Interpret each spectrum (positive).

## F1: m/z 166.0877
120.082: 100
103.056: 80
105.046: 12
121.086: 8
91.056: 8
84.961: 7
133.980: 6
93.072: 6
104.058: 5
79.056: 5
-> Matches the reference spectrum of Phenylalanine. Formula C9H11NO2, ion [M+H]+, structure NC(Cc1ccccc1)C(=O)O. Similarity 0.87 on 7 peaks. It comes off at 1.2 min.
Assigned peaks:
120.082 = C8H10N+ phenylalanine immonium
103.056 = C8H7+ loss of CH5NO2
93.072 = C7H9+ from *Cc1ccccc1
91.056 = C7H7+ benzyl/tropylium

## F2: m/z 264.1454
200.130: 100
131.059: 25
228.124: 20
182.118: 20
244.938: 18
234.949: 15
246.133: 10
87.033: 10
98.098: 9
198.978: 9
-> Ion C11H22NO6+, likely [M+H]+ of C11H21NO6; structure open. Estimated probability 0.97. It comes off at 0.7 min.
Assigned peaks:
228.124 = C11H18NO4+ loss of 2 H2O
200.130 = C10H18NO3+ loss of CH2O2 + H2O
182.118 = C10H16NO2+ loss of CH6O4
98.098 = C6H12N+ loss of C5H10O6

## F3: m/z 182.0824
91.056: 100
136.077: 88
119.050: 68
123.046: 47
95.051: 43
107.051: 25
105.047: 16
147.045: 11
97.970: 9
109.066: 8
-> C9H11NO3, seen as [M+H]+. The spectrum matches Tyrosine, NC(Cc1ccc(O)cc1)C(=O)O (MSI level 2). It comes off at 0.5 min.
Assigned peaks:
147.045 = C9H7O2+ loss of H2O + NH3
136.077 = C8H10NO+ tyrosine immonium
123.046 = C7H7O2+ loss of C2H5NO
119.050 = C8H7O+ loss of CH5NO2
109.066 = C7H9O+ from *Cc1ccc(O)cc1
107.051 = C7H7O+ hydroxybenzyl
95.051 = C6H7O+ from *c1ccc(O)cc1
91.056 = C7H7+ benzyl/tropylium

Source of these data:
Species: Mus musculus
Instrument: maXis
Preparation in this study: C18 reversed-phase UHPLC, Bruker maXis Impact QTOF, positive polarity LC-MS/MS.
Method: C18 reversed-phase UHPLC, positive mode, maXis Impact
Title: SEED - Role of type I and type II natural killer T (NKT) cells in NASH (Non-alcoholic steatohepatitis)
